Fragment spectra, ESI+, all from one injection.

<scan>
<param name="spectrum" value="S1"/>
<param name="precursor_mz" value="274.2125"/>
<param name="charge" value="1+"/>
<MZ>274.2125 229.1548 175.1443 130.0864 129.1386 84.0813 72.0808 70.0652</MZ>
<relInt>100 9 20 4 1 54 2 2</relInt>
<ann>"precursor" "C11H21N2O3+ loss of C2H7N" "C8H19N2O2+ loss of C5H9NO" "C6H12NO2+" "C7H17N2+" "C5H10N+" "C4H10N+" "C4H8N+"</ann>
</scan>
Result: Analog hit: Lysylvaline | CC(C)C(NC(=O)C(N)CCCCN)C(=O)O | [M+H]+ | delta +28.0313 | +C2H4. Likely C13H27N3O3, observed as [M+H]+. The scaffold is a hypothesis. RT = 493 s CE 30.

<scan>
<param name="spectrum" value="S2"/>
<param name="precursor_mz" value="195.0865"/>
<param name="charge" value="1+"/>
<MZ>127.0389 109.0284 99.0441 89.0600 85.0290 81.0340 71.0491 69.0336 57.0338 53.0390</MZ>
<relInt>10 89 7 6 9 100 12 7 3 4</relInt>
<ann>"C6H7O3+ loss of CH8O3" "C6H5O2+ loss of CH10O4" "C5H7O2+ loss of C2H8O4" "" "C4H5O2+" "C5H5O+" "C4H7O+" "C4H5O+" "" "C4H5+"</ann>
</scan>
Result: Tentative: Quebrachitol (C7H14O6, [M+H]+), O(C)C1C(O)C(O)C(O)C(O)C1O, or a close isomer. Compound class: Organic oxygen compounds / Organooxygen compounds. RT = 495 s CE 30.

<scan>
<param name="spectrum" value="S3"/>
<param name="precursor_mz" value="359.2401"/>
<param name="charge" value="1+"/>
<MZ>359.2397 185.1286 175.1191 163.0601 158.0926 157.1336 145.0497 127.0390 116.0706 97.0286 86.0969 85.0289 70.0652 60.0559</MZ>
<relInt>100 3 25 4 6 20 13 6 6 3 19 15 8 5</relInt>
<ann>"precursor" "C9H17N2O2+" "C6H15N4O2+" "" "C6H12N3O2+" "C8H17N2O+" "C6H9O4+" "C6H7O3+" "C5H10NO2+" "C5H5O2+" "C5H12N+" "C4H5O2+" "C4H8N+" ""</ann>
</scan>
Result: Best formula C15H30N6O4 as [M+H]+; not identified further. RT = 495 s CE 30.

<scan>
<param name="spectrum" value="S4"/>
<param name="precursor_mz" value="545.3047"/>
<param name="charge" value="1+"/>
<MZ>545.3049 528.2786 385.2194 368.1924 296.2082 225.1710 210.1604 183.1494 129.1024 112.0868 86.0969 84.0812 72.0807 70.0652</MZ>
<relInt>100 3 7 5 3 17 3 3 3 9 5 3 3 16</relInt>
<ann>"precursor" "C22H38N7O8+ loss of NH3" "C16H29N6O5+" "C16H26N5O5+" "C14H26N5O2+" "C11H21N4O+" "C11H20N3O+" "C10H19N2O+" "C6H13N2O+" "C5H10N3+" "C5H12N+" "C5H10N+" "C4H10N+" "C4H8N+"</ann>
</scan>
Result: Level 4: C22H40N8O8 | [M+H]+. RT = 496 s CE 30.

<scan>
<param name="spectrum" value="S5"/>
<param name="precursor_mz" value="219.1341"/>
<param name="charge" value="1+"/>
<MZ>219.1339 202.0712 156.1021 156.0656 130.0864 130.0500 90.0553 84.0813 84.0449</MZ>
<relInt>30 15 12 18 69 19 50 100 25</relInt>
<ann>"precursor" "" "C8H14NO2+ loss of CH5NO2" "C7H10NO3+ loss of C2H9NO" "C6H12NO2+ loss of C3H7NO2" "C5H8NO3+ loss of C4H11NO" "C3H8NO2+" "C5H10N+" "C4H6NO+"</ann>
</scan>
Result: Likely formula C9H18N2O4 ([M+H]+, ion C9H19N2O4+). Class: Carboxylic acids and derivatives. RT = 499 s CE 30.

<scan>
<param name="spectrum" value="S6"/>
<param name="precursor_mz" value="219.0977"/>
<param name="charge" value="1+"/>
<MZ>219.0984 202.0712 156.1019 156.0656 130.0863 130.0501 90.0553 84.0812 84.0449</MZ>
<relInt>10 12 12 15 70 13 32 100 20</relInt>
<ann>"precursor" "C8H12NO5+ loss of NH3" "" "C7H10NO3+ loss of CH5NO2" "C6H12NO2+ loss of C2H3NO3" "C5H8NO3+ loss of C3H7NO2" "C3H8NO2+" "C5H10N+" "C4H6NO+"</ann>
</scan>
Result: Likely formula C8H14N2O5 ([M+H]+, ion C8H15N2O5+). Class: Carboxylic acids and derivatives. RT = 500 s CE 30.
Structure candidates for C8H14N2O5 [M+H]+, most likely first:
CC(NC(=O)CCC(N)C(=O)O)C(=O)O (0.14)
none of these (0.86)

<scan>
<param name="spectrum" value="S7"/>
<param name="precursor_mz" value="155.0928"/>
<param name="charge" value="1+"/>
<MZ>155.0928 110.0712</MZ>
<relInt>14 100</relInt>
<ann>"precursor" "C5H8N3+ loss of CH3NO"</ann>
</scan>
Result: Likely formula C6H10N4O ([M+H]+, ion C6H11N4O+). RT = 500 s CE 30.
Structure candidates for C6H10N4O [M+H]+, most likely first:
2-amino-3-(1H-imidazol-5-yl)propanimidic acid, N=C(O)C(N)Cc1cnc[nH]1 (0.41)
none of these (0.59)

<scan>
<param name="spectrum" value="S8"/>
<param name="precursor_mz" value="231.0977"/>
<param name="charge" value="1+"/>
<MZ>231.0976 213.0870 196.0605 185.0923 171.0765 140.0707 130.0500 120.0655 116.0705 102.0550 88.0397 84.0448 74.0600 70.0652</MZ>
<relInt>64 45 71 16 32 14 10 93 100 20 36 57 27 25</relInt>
<ann>"precursor" "C9H13N2O4+ loss of H2O" "C9H10NO4+ loss of H2O + NH3" "C8H13N2O3+ loss of CH2O2" "C7H11N2O3+ loss of C2H4O2" "C7H10NO2+ loss of C2H5NO3" "C5H8NO3+" "C4H10NO3+" "C5H10NO2+" "C4H8NO2+" "C3H6NO2+" "C4H6NO+" "C3H8NO+" "C4H8N+"</ann>
</scan>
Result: Ion formula C9H15N2O5+; adduct and structure open. Class: Carboxylic acids and derivatives. RT = 500 s CE 30.

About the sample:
Instrument: Thermo Q Exactive HF hybrid Orbitrap
Run type: pooled QC
This injection: chromatography: HILIC; XBridge BEH Amide (100 x 2.1mm,2.5um); material: Feces
Project: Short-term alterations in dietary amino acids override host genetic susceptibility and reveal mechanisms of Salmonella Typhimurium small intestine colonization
